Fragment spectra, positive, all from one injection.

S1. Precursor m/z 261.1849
strong (>30%): 261.185 [C17H25O2+ precursor] 105.070 [C8H9+] 119.086 [C9H11+] 147.117 [C11H15+] 145.101 [C11H13+]
medium (5-30%): 107.086 [C8H11+] 81.071 [C6H9+] 121.102 [C9H13+] 93.070 [C7H9+] 159.117 [C12H15+] 55.055 [C4H7+] 133.101 [C10H13+] 201.164 [C15H21+ (loss of C2H4O2)] 95.086 [C7H11+] 91.055 [C7H7+] 161.133 [C12H17+] 243.175 [C17H23O+ (loss of H2O)] 131.086 [C10H11+] 225.164 [C17H21+ (loss of 2 H2O)] 69.071 [C5H9+] 79.055 [C6H7+] 101.060 [C5H9O2+]
-> Ion formula C17H25O2+; adduct and structure open. Energy setting: 27.5.

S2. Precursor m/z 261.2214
strong (>30%): 261.221 [C18H29O+ precursor] 93.071 [C7H9+] 79.055 [C6H7+] 81.071 [C6H9+] 107.086 [C8H11+] 67.055 [C5H7+] 121.101 [C9H13+] 95.086 [C7H11+] 91.055 [C7H7+] 135.117 [C10H15+]
medium (5-30%): 243.211 [C18H27+ (loss of H2O)] 105.070 [C8H9+] 149.133 [C11H17+] 119.086 [C9H11+] 145.102 [C11H13+] 163.148 [C12H19+ (loss of C6H10O)] 69.071 [C5H9+] 55.055 [C4H7+] 109.102 [C8H13+] 161.134 [C12H17+] 131.086 [C10H11+] 147.117 [C11H15+]
-> Ion formula C18H29O+; adduct and structure open. Energy setting: 27.5.

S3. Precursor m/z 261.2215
strong (>30%): 261.221 [C18H29O+ precursor] 93.071 [C7H9+] 107.086 [C8H11+] 79.055 [C6H7+] 81.071 [C6H9+] 67.055 [C5H7+] 121.102 [C9H13+] 95.086 [C7H11+] 135.117 [C10H15+]
medium (5-30%): 91.055 [C7H7+] 149.133 [C11H17+] 243.211 [C18H27+ (loss of H2O)] 105.070 [C8H9+] 69.071 [C5H9+] 163.149 [C12H19+ (loss of C6H10O)] 109.101 [C8H13+] 119.086 [C9H11+] 55.055 [C4H7+] 133.101 [C10H13+] 131.086 [C10H11+] 145.101 [C11H13+] 159.117 [C12H15+]
-> Ion formula C18H29O+; adduct and structure open. Energy setting: 27.5.

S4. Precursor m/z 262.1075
strong (>30%): 202.086 [C12H12NO2+ (loss of C2H4O2)] 121.065 [C8H9O+] 120.081 [C8H10N+] 103.055 [C8H7+]
medium (5-30%): 184.076 [C12H10NO+ (loss of C2H6O3)] 131.049 [C9H7O+] 156.081 [C11H10N+] 91.055 [C7H7+] 174.092 [C11H12NO+ (loss of C3H4O3)] 230.081 [C13H12NO3+ (loss of CH4O)] 55.019 [C3H3O+] 163.075 [C10H11O2+ (loss of C4H5NO2)] 146.060 [C9H8NO+]
weak (<5%): 214.216 135.081 [C9H11O+] 262.108 [C14H16NO4+ precursor] 157.065 [C11H9O+] 88.076 203.090 129.070
-> Ion formula C14H16NO4+; adduct and structure open. Energy setting: 27.5.

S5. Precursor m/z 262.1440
strong (>30%): 121.065 [C8H9O+] 125.060 [C7H9O2+]
medium (5-30%): 262.144 [C15H20NO3+ precursor] 230.118 93.070 [C7H9+] 103.055 [C8H7+] 97.065 [C6H9O+] 91.055 [C7H7+] 93.034 142.086 [C7H12NO2+] 110.061
weak (<5%): 200.201 67.055 81.071 95.086 95.050 79.055
-> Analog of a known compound (CCCC=CC(=O)NCCc1ccc(O)cc1); mass difference +27.9949, +CO. Ion C15H20NO3+, neutral C15H19NO3. Treat the relationship as a lead only. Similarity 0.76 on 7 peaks. Energy setting: 27.5.

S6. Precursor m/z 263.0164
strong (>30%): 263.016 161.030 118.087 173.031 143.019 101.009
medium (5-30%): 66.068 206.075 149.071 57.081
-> Unknown. Energy setting: 27.5.

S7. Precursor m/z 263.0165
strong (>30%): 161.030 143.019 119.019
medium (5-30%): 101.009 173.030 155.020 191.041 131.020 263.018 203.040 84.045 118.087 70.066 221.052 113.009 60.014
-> No confident match or formula. Energy setting: 27.5.

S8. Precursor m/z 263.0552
strong (>30%): 189.055 [C11H9O3+ (loss of C2H2O3)] 107.050 [C7H7O+] 161.060 [C10H9O2+] 133.065 [C9H9O+] 217.050 [C12H9O4+ (loss of CH2O2)] 105.070
medium (5-30%): 199.039 [C12H7O3+ (loss of CH2O2 + H2O)] 133.029 [C8H5O2+] 171.044 [C11H7O2+ (loss of C2H4O4)] 55.019 [C3H3O+] 105.034 [C7H5O+] 115.054 [C9H7+] 161.024 [C9H5O3+] 135.044 [C8H7O2+] 179.034 [C9H7O4+ (loss of C4H4O2)] 121.029 [C7H5O2+] 171.056 79.055 [C6H7+]
weak (<5%): 147.044 [C9H7O2+] 91.055 190.058 119.049
-> Ion formula C13H11O6+; adduct and structure open. Energy setting: 27.5.

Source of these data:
Species named by the depositors: Persicaria chinensis
Instrument: Q Exactive
Title: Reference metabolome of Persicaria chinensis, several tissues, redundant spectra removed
